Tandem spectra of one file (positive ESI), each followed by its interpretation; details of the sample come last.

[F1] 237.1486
peak(81.0700, 80) (C6H9+) / peak(93.0700, 86) (C7H9+) / peak(107.0856, 151) (C8H11+) / peak(109.0647, 72) (C7H9O+) / peak(109.1016, 88) (C8H13+) / peak(117.0700, 77) (C9H9+) / peak(121.1013, 132) (C9H13+) / peak(123.0807, 79) (C8H11O+) / peak(131.0858, 96) (C10H11+) / peak(133.1010, 109) (C10H13+) / peak(135.0805, 566) (C9H11O+) / peak(145.1011, 76) (C11H13+ loss of C3H8O3) / peak(149.0963, 133) (C10H13O+ loss of C4H8O2) / peak(159.1169, 171) (C12H15+ loss of C2H6O3) / peak(163.1112, 80) (C11H15O+ loss of C3H6O2) / peak(173.1326, 153) (C13H17+ loss of CH2O2 + H2O) / peak(177.0913, 122) (C11H13O2+ loss of C3H8O) / peak(177.1277, 186) (C12H17O+ loss of C2H4O2) / peak(191.1431, 655) (C13H19O+ loss of CH2O2) / peak(205.1224, 157) (C13H17O2+ loss of CH4O) / peak(219.1381, 168) (C14H19O2+ loss of H2O) / peak(237.1482, 999) (precursor)
Annotation: Ion C14H21O3+, likely [M+H]+ of C14H20O3; structure open. It comes off at 7.2 min.

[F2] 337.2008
peak(97.0285, 331) (C5H5O2+) / peak(123.0805, 29) / peak(129.0546, 71) (C6H9O3+) / peak(151.0755, 319) (C9H11O2+) / peak(161.0964, 27) / peak(175.1119, 57) (C12H15O+) / peak(179.0704, 38) / peak(189.1275, 105) (C13H17O+) / peak(191.1432, 47) (C13H19O+) / peak(207.1381, 175) (C13H19O2+) / peak(217.1227, 41) (C14H17O2+) / peak(235.1331, 999) (C14H19O3+) / peak(249.1125, 23) / peak(287.1636, 23) / peak(305.1742, 108) (C18H25O4+ loss of CH4O) / peak(319.1898, 33) / peak(337.2008, 981) (precursor)
Annotation: Ion C19H29O5+, likely [M+H]+ of C19H28O5; structure open. It comes off at 7.2 min.

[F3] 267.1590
peak(81.0701, 88) (C6H9+) / peak(85.0286, 640) (C4H5O2+) / peak(85.0650, 36) / peak(95.0857, 36) / peak(107.0856, 48) (C8H11+) / peak(109.0647, 35) / peak(109.1014, 55) (C8H13+) / peak(119.0857, 46) (C9H11+) / peak(121.1012, 113) (C9H13+) / peak(123.0807, 40) / peak(123.1169, 999) (C9H15+) / peak(125.0598, 114) (C7H9O2+) / peak(147.1169, 44) (C11H15+) / peak(149.0963, 90) (C10H13O+) / peak(151.0753, 46) (C9H11O2+) / peak(161.1327, 92) (C12H17+) / peak(189.1277, 62) (C13H17O+ loss of C2H6O3) / peak(203.1434, 38) / peak(207.1382, 211) (C13H19O2+ loss of C2H4O2) / peak(221.1529, 34) / peak(249.1486, 76) (C15H21O3+ loss of H2O) / peak(267.1584, 133) (precursor)
Annotation: Composition C15H23O4+; not identified further. It comes off at 7.2 min.

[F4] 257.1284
peak(140.0682, 33) / peak(169.0886, 25) / peak(184.1123, 71) (C13H14N+ loss of C2H3NO2) / peak(187.0868, 22) / peak(197.0835, 67) (C13H11NO+•) / peak(200.0943, 107) (C12H12N2O+•) / peak(201.1027, 39) (C12H13N2O+ loss of C3H4O) / peak(201.1384, 75) (C13H17N2+ loss of C2O2) / peak(211.0875, 28) (C13H11N2O+ loss of C2H6O) / peak(212.1072, 209) (C14H14NO+ loss of CH3NO) / peak(213.0660, 53) (C12H9N2O2+ loss of C3H8) / peak(213.1018, 32) (C13H13N2O+ loss of C2H4O) / peak(214.1072, 57) / peak(227.0817, 55) (C13H11N2O2+ loss of C2H6) / peak(228.0891, 423) (C13H12N2O2+•) / peak(229.0980, 359) (C13H13N2O2+ loss of C2H4) / peak(229.1335, 591) (C14H17N2O+ loss of CO) / peak(239.1183, 73) (C15H15N2O+ loss of H2O) / peak(240.1021, 65) (C15H14NO2+ loss of NH3) / peak(241.0975, 85) (C14H13N2O2+ loss of CH4) / peak(242.1051, 595) (C14H14N2O2+•) / peak(257.1286, 999) (precursor)
Annotation: Composition C15H17N2O2+; not identified further. It comes off at 7.3 min.

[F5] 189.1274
peak(79.0545, 201) (C6H7+) / peak(83.0857, 70) (C6H11+) / peak(91.0543, 340) (C7H7+ loss of C6H10O) / peak(93.0700, 28) (C7H9+ loss of C6H8O) / peak(105.0701, 59) (C8H9+ loss of C5H8O) / peak(107.0492, 999) (C7H7O+ loss of C6H10) / peak(117.0699, 28) (C9H9+ loss of C4H8O) / peak(119.0856, 72) (C9H11+ loss of C4H6O) / peak(121.0651, 29) (C8H9O+ loss of C5H8) / peak(129.0699, 194) (C10H9+ loss of C3H8O) / peak(131.0854, 22) / peak(133.0646, 21) / peak(133.1013, 33) / peak(143.0858, 75) (C11H11+ loss of C2H6O) / peak(145.1012, 74) / peak(147.0806, 24) / peak(147.1169, 79) / peak(156.0937, 91) / peak(159.1170, 51) / peak(161.0962, 23) / peak(171.1170, 386) (C13H15+ loss of H2O) / peak(189.1275, 722) (precursor)
Annotation: C13H16O, seen as [M+H]+. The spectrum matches Cyclohexylphenylketone, O=C(c1ccccc1)C1CCCCC1 (MSI level 2). It comes off at 7.3 min.

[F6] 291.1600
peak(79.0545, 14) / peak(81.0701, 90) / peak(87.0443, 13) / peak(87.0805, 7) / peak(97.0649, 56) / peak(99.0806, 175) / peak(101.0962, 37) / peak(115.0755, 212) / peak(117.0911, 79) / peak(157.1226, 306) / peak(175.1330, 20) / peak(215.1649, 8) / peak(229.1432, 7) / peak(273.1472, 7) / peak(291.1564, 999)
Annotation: Not annotated. It comes off at 7.4 min.

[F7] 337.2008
peak(97.0285, 329) (C5H5O2+) / peak(123.0805, 30) / peak(129.0547, 65) (C6H9O3+) / peak(151.0756, 321) (C9H11O2+) / peak(161.0963, 31) / peak(175.1119, 53) (C12H15O+) / peak(179.0705, 41) (C10H11O3+) / peak(189.1276, 113) (C13H17O+) / peak(191.1432, 52) (C13H19O+) / peak(207.1382, 165) (C13H19O2+) / peak(217.1229, 36) / peak(235.1332, 999) (C14H19O3+) / peak(249.1122, 28) / peak(287.1642, 25) / peak(305.1743, 102) (C18H25O4+ loss of CH4O) / peak(319.1900, 32) / peak(337.2010, 927) (precursor)
Annotation: Composition C19H29O5+; not identified further. It comes off at 7.4 min.

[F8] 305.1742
peak(81.0701, 67) (C6H9+) / peak(109.0650, 68) (C7H9O+) / peak(123.0805, 80) (C8H11O+) / peak(135.0809, 49) (C9H11O+) / peak(149.0595, 53) (C9H9O2+) / peak(151.0757, 381) (C9H11O2+) / peak(161.0964, 84) (C11H13O+) / peak(163.0752, 57) (C10H11O2+) / peak(173.0962, 65) (C12H13O+) / peak(189.0912, 82) (C12H13O2+) / peak(189.1278, 126) (C13H17O+) / peak(203.1051, 56) / peak(205.0868, 49) (C12H13O3+) / peak(207.1383, 113) (C13H19O2+ loss of C5H6O2) / peak(227.1435, 83) (C16H19O+ loss of C2H6O3) / peak(231.1016, 150) (C14H15O3+ loss of C4H10O) / peak(245.1284, 106) / peak(245.1541, 115) (C16H21O2+ loss of C2H4O2) / peak(249.1123, 67) (C14H17O4+ loss of C4H8) / peak(277.1801, 48) (C17H25O3+ loss of CO) / peak(287.1644, 126) (C18H23O3+ loss of H2O) / peak(305.1739, 999) (precursor)
Annotation: Composition C18H25O4+; not identified further. It comes off at 7.4 min.

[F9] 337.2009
peak(97.0286, 179) (C5H5O2+) / peak(123.0807, 24) / peak(129.0547, 37) / peak(151.0756, 200) (C9H11O2+) / peak(161.0960, 23) / peak(175.1118, 42) (C12H15O+) / peak(179.0708, 38) / peak(189.1276, 72) (C13H17O+) / peak(191.1427, 29) / peak(207.1384, 116) (C13H19O2+) / peak(217.1230, 31) / peak(235.1333, 999) (C14H19O3+) / peak(287.1632, 20) / peak(305.1740, 72) / peak(319.1908, 25) / peak(337.2010, 734) (precursor)
Annotation: Ion C19H29O5+, likely [M+H]+ of C19H28O5; structure open. It comes off at 7.5 min.

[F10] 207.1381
peak(85.0286, 337) (C4H5O2+) / peak(91.0543, 496) (C7H7+) / peak(105.0702, 286) (C8H9+) / peak(107.0857, 268) (C8H11+) / peak(109.0649, 456) (C7H9O+ loss of C6H10O) / peak(111.0805, 422) (C7H11O+ loss of C6H8O) / peak(119.0857, 342) (C9H11+ loss of C4H8O2) / peak(121.1012, 216) (C9H13+ loss of C4H6O2) / peak(123.1169, 410) (C9H15+ loss of C4H4O2) / peak(133.1013, 340) (C10H13+ loss of C3H6O2) / peak(135.1172, 207) (C10H15+ loss of C3H4O2) / peak(147.0806, 232) (C10H11O+ loss of C3H8O) / peak(147.1170, 609) (C11H15+ loss of C2H4O2) / peak(149.0964, 313) (C10H13O+ loss of C3H6O) / peak(151.0756, 208) (C9H11O2+ loss of C4H8) / peak(161.0963, 353) (C11H13O+ loss of C2H6O) / peak(161.1326, 207) (C12H17+ loss of CH2O2) / peak(165.1277, 270) (C11H17O+ loss of C2H2O) / peak(189.0912, 212) / peak(189.1276, 494) (C13H17O+ loss of H2O) / peak(189.1634, 228) / peak(207.1384, 999) (precursor)
Annotation: Composition C13H19O2+; not identified further. It comes off at 7.6 min.

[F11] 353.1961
peak(87.0807, 176) (C5H11O+) / peak(97.0284, 816) (C5H5O2+) / peak(97.0650, 256) (C6H9O+) / peak(113.0598, 925) (C6H9O2+) / peak(119.0857, 170) (C9H11+) / peak(125.0599, 228) (C7H9O2+) / peak(129.0910, 190) (C7H13O2+) / peak(139.0754, 331) (C8H11O2+) / peak(151.0756, 208) (C9H11O2+) / peak(157.0866, 320) (C8H13O3+) / peak(163.1119, 639) (C11H15O+) / peak(177.0910, 168) (C11H13O2+) / peak(181.1219, 374) (C11H17O2+) / peak(197.1175, 290) (C11H17O3+) / peak(205.0865, 412) (C12H13O3+) / peak(205.1223, 178) (C13H17O2+) / peak(207.1387, 293) (C13H19O2+) / peak(235.1332, 166) (C14H19O3+) / peak(243.1390, 201) (C16H19O2+) / peak(247.0968, 254) / peak(335.1851, 243) (C19H27O5+ loss of H2O) / peak(353.1949, 999) (precursor)
Annotation: Ion formula probably C19H29O6+. It comes off at 7.6 min.

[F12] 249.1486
peak(93.0700, 131) (C7H9+) / peak(95.0492, 195) (C6H7O+) / peak(107.0854, 147) (C8H11+) / peak(109.0649, 133) (C7H9O+) / peak(119.0857, 326) (C9H11+) / peak(133.1009, 125) (C10H13+) / peak(145.1015, 152) (C11H13+) / peak(147.0806, 999) (C10H11O+) / peak(147.1166, 112) (C11H15+) / peak(161.0964, 139) (C11H13O+ loss of C4H8O2) / peak(161.1329, 124) (C12H17+ loss of C3H4O3) / peak(165.0912, 116) (C10H13O2+ loss of C5H8O) / peak(171.1172, 136) (C13H15+ loss of C2H6O3) / peak(175.0757, 267) (C11H11O2+ loss of C4H10O) / peak(175.1120, 112) (C12H15O+ loss of C3H6O2) / peak(185.1331, 113) (C14H17+ loss of CH2O2 + H2O) / peak(189.0912, 126) (C12H13O2+ loss of C3H8O) / peak(189.1274, 223) (C13H17O+ loss of C2H4O2) / peak(203.1427, 251) (C14H19O+ loss of CH2O2) / peak(213.1280, 196) (C15H17O+ loss of 2 H2O) / peak(231.1380, 470) (C15H19O2+ loss of H2O) / peak(249.1481, 898) (precursor)
Annotation: Composition C15H21O3+; not identified further. It comes off at 7.6 min.

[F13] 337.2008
peak(81.0700, 35) (C6H9+) / peak(95.0853, 35) (C7H11+) / peak(97.0285, 260) (C5H5O2+) / peak(109.0651, 53) (C7H9O+) / peak(119.0855, 36) (C9H11+) / peak(123.0803, 59) (C8H11O+) / peak(129.0546, 48) (C6H9O3+) / peak(151.0754, 228) (C9H11O2+) / peak(161.0964, 52) (C11H13O+) / peak(163.0754, 21) / peak(175.1117, 53) (C12H15O+) / peak(184.0735, 50) / peak(189.1278, 99) (C13H17O+) / peak(191.1431, 42) (C13H19O+) / peak(207.1384, 122) (C13H19O2+) / peak(227.1435, 34) (C16H19O+) / peak(231.1012, 21) / peak(235.1331, 795) (C14H19O3+) / peak(305.1738, 68) / peak(319.1526, 34) / peak(319.1902, 67) (C19H27O4+ loss of H2O) / peak(337.2005, 999) (precursor)
Annotation: Ion C19H29O5+, likely [M+H]+ of C19H28O5; structure open. It comes off at 7.6 min.

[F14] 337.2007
peak(95.0493, 21) / peak(97.0285, 238) (C5H5O2+) / peak(109.0649, 23) / peak(109.1014, 20) / peak(123.0801, 30) / peak(129.0549, 51) (C6H9O3+) / peak(133.1013, 25) / peak(151.0755, 265) (C9H11O2+) / peak(161.0965, 33) (C11H13O+) / peak(175.1120, 48) (C12H15O+) / peak(179.0708, 34) (C10H11O3+) / peak(184.0732, 30) / peak(189.1272, 89) (C13H17O+) / peak(207.1382, 139) (C13H19O2+) / peak(217.1231, 46) (C14H17O2+) / peak(235.1331, 805) (C14H19O3+) / peak(249.1108, 28) / peak(277.1792, 19) / peak(287.1642, 39) (C18H23O3+ loss of CH6O2) / peak(305.1736, 78) / peak(319.1892, 42) / peak(337.2005, 999) (precursor)
Annotation: Ion C19H29O5+, likely [M+H]+ of C19H28O5; structure open. It comes off at 7.7 min.

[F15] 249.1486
peak(95.0493, 22) / peak(105.0701, 24) (C8H9+) / peak(107.0856, 116) (C8H11+) / peak(109.0649, 23) (C7H9O+) / peak(111.0441, 62) (C6H7O2+) / peak(119.0856, 31) (C9H11+) / peak(121.1012, 124) (C9H13+) / peak(123.0441, 90) (C7H7O2+) / peak(133.1014, 26) (C10H13+) / peak(137.0598, 550) (C8H9O2+) / peak(143.0856, 25) (C11H11+) / peak(151.0755, 412) (C9H11O2+ loss of C6H10O) / peak(157.1011, 25) (C12H13+ loss of C3H8O3) / peak(161.0963, 36) (C11H13O+ loss of C4H8O2) / peak(170.1092, 24) / peak(175.0756, 24) (C11H11O2+ loss of C4H10O) / peak(185.1326, 45) (C14H17+ loss of CH2O2 + H2O) / peak(189.0911, 216) (C12H13O2+ loss of C3H8O) / peak(205.1225, 31) (C13H17O2+ loss of C2H4O) / peak(216.1147, 26) / peak(231.1382, 473) (C15H19O2+ loss of H2O) / peak(249.1486, 999) (precursor)
Annotation: Ion C15H21O3+, likely [M+H]+ of C15H20O3; structure open. It comes off at 7.7 min.

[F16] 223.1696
peak(81.0701, 66) (C6H9+) / peak(95.0492, 107) (C6H7O+) / peak(95.0857, 63) (C7H11+) / peak(99.0442, 999) (C5H7O2+) / peak(105.0701, 52) (C8H9+) / peak(107.0856, 116) (C8H11+) / peak(109.0648, 47) (C7H9O+) / peak(109.1013, 52) (C8H13+) / peak(119.0857, 52) (C9H11+) / peak(121.1011, 83) (C9H13+) / peak(123.1170, 67) (C9H15+) / peak(145.1014, 92) (C11H13+ loss of C3H10O2) / peak(147.1169, 105) (C11H15+ loss of C3H8O2) / peak(149.0964, 51) (C10H13O+ loss of C4H10O) / peak(163.1119, 119) (C11H15O+ loss of C3H8O) / peak(163.1483, 122) (C12H19+ loss of C2H4O2) / peak(167.0704, 58) / peak(181.1224, 48) (C11H17O2+ loss of C3H6) / peak(187.1483, 62) (C14H19+ loss of 2 H2O) / peak(205.1226, 49) / peak(205.1591, 95) (C14H21O+ loss of H2O) / peak(223.1681, 80) (precursor)
Annotation: Composition C14H23O2+; not identified further. It comes off at 7.8 min.

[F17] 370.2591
peak(79.0545, 300) (C6H7+) / peak(91.0543, 839) (C7H7+) / peak(93.0702, 430) (C7H9+) / peak(105.0700, 461) (C8H9+) / peak(107.0856, 409) (C8H11+) / peak(117.0700, 999) (C9H9+) / peak(119.0855, 482) (C9H11+) / peak(129.0695, 312) (C10H9+) / peak(131.0856, 681) (C10H11+) / peak(133.1015, 698) (C10H13+) / peak(135.0805, 312) (C9H11O+) / peak(141.0700, 307) (C11H9+) / peak(143.0858, 323) (C11H11+) / peak(145.1012, 335) (C11H13+) / peak(157.1013, 452) (C12H13+) / peak(159.1170, 302) (C12H15+) / peak(161.0961, 831) (C11H13O+) / peak(169.1014, 312) (C13H13+) / peak(173.1329, 354) (C13H17+) / peak(183.1170, 536) (C14H15+) / peak(201.1277, 500) (C14H17O+) / peak(299.2002, 354) (C20H27O2+ loss of H9NO3)
Annotation: Composition C20H36NO5+; not identified further. It comes off at 7.8 min.

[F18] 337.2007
peak(81.0700, 24) / peak(97.0285, 236) (C5H5O2+) / peak(109.0651, 21) / peak(123.0804, 34) (C8H11O+) / peak(129.0546, 48) (C6H9O3+) / peak(133.1012, 21) / peak(151.0755, 316) (C9H11O2+) / peak(161.0958, 32) / peak(175.1117, 61) (C12H15O+) / peak(179.0702, 36) (C10H11O3+) / peak(179.1062, 20) / peak(189.1276, 94) (C13H17O+) / peak(191.1436, 24) / peak(207.1381, 155) (C13H19O2+) / peak(209.1539, 16) / peak(217.1234, 38) (C14H17O2+) / peak(235.1331, 800) (C14H19O3+) / peak(249.1118, 24) / peak(287.1635, 22) / peak(305.1739, 78) / peak(319.1902, 40) (C19H27O4+ loss of H2O) / peak(337.2006, 999) (precursor)
Annotation: Ion C19H29O5+, likely [M+H]+ of C19H28O5; structure open. It comes off at 7.9 min.

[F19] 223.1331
peak(81.0700, 29) / peak(83.0493, 71) (C5H7O+) / peak(83.0857, 289) (C6H11+) / peak(85.0285, 55) (C4H5O2+) / peak(97.0284, 53) (C5H5O2+) / peak(99.0441, 49) (C5H7O2+) / peak(107.0856, 691) (C8H11+) / peak(121.1012, 40) (C9H13+) / peak(125.0600, 33) / peak(125.0961, 999) (C8H13O+ loss of C5H6O2) / peak(139.0753, 103) (C8H11O2+ loss of C5H8O) / peak(139.1117, 35) / peak(141.0546, 49) (C7H9O3+ loss of C6H10) / peak(145.1012, 30) / peak(149.0235, 409) / peak(163.1119, 45) (C11H15O+ loss of C2H4O2) / peak(165.0911, 85) (C10H13O2+ loss of C3H6O) / peak(170.0594, 68) / peak(179.0648, 52) / peak(181.1224, 591) (C11H17O2+ loss of C2H2O) / peak(205.1225, 49) (C13H17O2+ loss of H2O) / peak(223.1331, 450) (precursor)
Annotation: Composition C13H19O3+; not identified further. It comes off at 7.9 min.

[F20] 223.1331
peak(93.0700, 113) (C7H9+) / peak(99.0441, 117) (C5H7O2+) / peak(107.0856, 320) (C8H11+) / peak(121.1012, 150) (C9H13+) / peak(125.0962, 245) (C8H13O+ loss of C5H6O2) / peak(135.1171, 144) (C10H15+ loss of C3H4O3) / peak(145.1014, 285) (C11H13+ loss of C2H6O3) / peak(149.0236, 252) / peak(149.0601, 116) (C9H9O2+ loss of C4H10O) / peak(149.0962, 175) (C10H13O+ loss of C3H6O2) / peak(159.1173, 118) (C12H15+ loss of CH2O2 + H2O) / peak(163.1120, 482) (C11H15O+ loss of C2H4O2) / peak(163.1481, 127) / peak(167.0704, 228) (C9H11O3+ loss of C4H8) / peak(176.9810, 145) / peak(177.1277, 212) (C12H17O+ loss of CH2O2) / peak(181.1219, 128) (C11H17O2+ loss of C2H2O) / peak(191.1067, 140) (C12H15O2+ loss of CH4O) / peak(199.9969, 120) / peak(205.1227, 225) (C13H17O2+ loss of H2O) / peak(205.1587, 150) / peak(223.1329, 999) (precursor)
Annotation: Composition C13H19O3+; not identified further. It comes off at 8.1 min.

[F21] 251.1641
peak(105.0700, 31) (C8H9+) / peak(107.0856, 11) (C8H11+) / peak(119.0856, 21) (C9H11+) / peak(123.0805, 12) (C8H11O+) / peak(145.1013, 47) (C11H13+) / peak(147.1169, 179) (C11H15+) / peak(149.0962, 16) (C10H13O+) / peak(155.0856, 11) / peak(157.1014, 94) (C12H13+ loss of C3H10O3) / peak(163.1119, 35) (C11H15O+ loss of C4H8O2) / peak(173.0961, 10) (C12H13O+ loss of C3H10O2) / peak(173.1328, 20) (C13H17+ loss of C2H6O3) / peak(175.1119, 258) (C12H15O+ loss of C3H8O2) / peak(187.1484, 57) (C14H19+ loss of CH2O2 + H2O) / peak(189.1641, 15) (C14H21+ loss of CH2O3) / peak(191.1068, 12) (C12H15O2+ loss of C3H8O) / peak(191.1431, 18) (C13H19O+ loss of C2H4O2) / peak(197.1326, 83) (C15H17+ loss of 3 H2O) / peak(205.1589, 198) (C14H21O+ loss of CH2O2) / peak(215.1435, 123) (C15H19O+ loss of 2 H2O) / peak(233.1538, 103) (C15H21O2+ loss of H2O) / peak(251.1643, 999) (precursor)
Annotation: Level 3: related to the [M+H]+ ion of parthenolide, C=C1C(=O)OC2C1CCC(C)=CCCC1(C)OC21, with +H2 (+2.0157 Da). That gives C15H22O3 ([M+H]+). Treat the relationship as a lead only. It comes off at 8.3 min.

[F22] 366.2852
peak(81.0702, 113) (C6H9+) / peak(87.0442, 27) / peak(97.0649, 55) (C6H9O+) / peak(99.0805, 379) (C6H11O+) / peak(101.0962, 104) (C6H13O+) / peak(115.0756, 320) (C6H11O2+) / peak(117.0911, 153) (C6H13O2+) / peak(157.1226, 999) (C9H17O2+) / peak(175.1332, 78) (C9H19O3+) / peak(215.1648, 51) / peak(349.2588, 209) (C18H37O6+ loss of NH3)
Annotation: Ion C18H40NO6+, likely [M+NH4]+ of C18H36O6; structure open. It comes off at 8.4 min.
Ranked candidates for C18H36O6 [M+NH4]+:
  C=CCOCC(C)OCC(C)OCC(C)OCC(C)OCC(C)O: 17%
  CC1COC(C)COC(C)COC(C)COC(C)COC(C)CO1: 11%
  1,5,9,13,17,21-hexaoxacyclotetracosane, C1COCCCOCCCOCCCOCCCOCCCOC1: 7%
  C=CCOC(C)COC(C)COC(C)COC(C)COC(C)CO: 4%
  not listed: 61%

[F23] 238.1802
peak(79.0545, 55) (C6H7+) / peak(81.0701, 151) (C6H9+) / peak(93.0700, 68) (C7H9+) / peak(95.0856, 57) (C7H11+) / peak(102.0552, 51) (C4H8NO2+) / peak(105.0700, 51) (C8H9+) / peak(107.0857, 89) (C8H11+) / peak(111.0806, 681) (C7H11O+) / peak(119.0857, 268) (C9H11+) / peak(135.1169, 95) (C10H15+) / peak(137.1329, 54) (C10H17+) / peak(147.0808, 54) / peak(147.1174, 55) (C11H15+ loss of C3H9NO2) / peak(150.0917, 54) (C9H12NO+ loss of C5H12O) / peak(161.1327, 284) (C12H17+ loss of C2H7NO2) / peak(163.1120, 170) (C11H15O+ loss of C3H9NO) / peak(164.1073, 158) (C10H14NO+ loss of C4H10O) / peak(178.1226, 52) (C11H16NO+ loss of C3H8O) / peak(189.1277, 176) (C13H17O+ loss of CH7NO) / peak(206.1544, 329) (C13H20NO+ loss of CH4O) / peak(221.1542, 114) (C14H21O2+ loss of NH3) / peak(238.1805, 999) (precursor)
Annotation: Composition C14H24NO2+; not identified further. It comes off at 8.5 min.

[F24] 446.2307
peak(79.0545, 179) (C6H7+) / peak(81.0701, 104) (C6H9+) / peak(91.0544, 291) (C7H7+) / peak(93.0701, 167) (C7H9+) / peak(95.0489, 39) / peak(95.0856, 77) (C7H11+) / peak(105.0701, 179) (C8H9+) / peak(107.0858, 87) (C8H11+) / peak(109.1014, 26) / peak(117.0701, 32) / peak(119.0854, 53) (C9H11+) / peak(121.1013, 89) (C9H13+) / peak(131.0857, 64) (C10H11+) / peak(133.1013, 143) (C10H13+) / peak(135.1172, 38) / peak(145.1015, 38) / peak(147.1168, 36) / peak(171.1168, 48) (C13H15+) / peak(213.1644, 43) (C16H21+) / peak(305.2109, 999) (C19H29O3+) / peak(405.2269, 38) / peak(446.2280, 25) (precursor)
Annotation: Lipid: LPE 16:4 (C21H36NO7P, [M+H]+). It comes off at 8.6 min.

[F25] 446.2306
peak(79.0546, 171) (C6H7+) / peak(81.0702, 124) (C6H9+) / peak(91.0544, 234) (C7H7+) / peak(93.0700, 154) (C7H9+) / peak(95.0857, 85) (C7H11+) / peak(105.0700, 193) (C8H9+) / peak(107.0857, 63) (C8H11+) / peak(109.1013, 23) / peak(117.0701, 33) / peak(119.0859, 72) (C9H11+) / peak(121.1015, 94) (C9H13+) / peak(131.0859, 96) (C10H11+) / peak(133.1014, 176) (C10H13+) / peak(135.1171, 22) / peak(143.0856, 22) / peak(147.1173, 33) / peak(171.1173, 81) (C13H15+) / peak(184.0740, 27) / peak(213.1646, 58) (C16H21+) / peak(231.1749, 21) / peak(274.2158, 27) / peak(305.2109, 999) (C19H29O3+)
Annotation: Lipid: LPE 16:4 (C21H36NO7P, [M+H]+). The chain is known only by its carbons and double bonds. It comes off at 8.7 min.

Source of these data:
Organism or sample type: Pseudo-nitzschia subpacifica
Instrument: Q-Exactive
Study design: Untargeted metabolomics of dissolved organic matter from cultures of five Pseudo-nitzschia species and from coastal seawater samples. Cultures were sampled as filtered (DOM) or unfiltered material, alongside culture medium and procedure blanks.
Extract: unfiltered
Material: culture dissolved organic matter
Project: Pseudonitzschia Metabolomes
Tags: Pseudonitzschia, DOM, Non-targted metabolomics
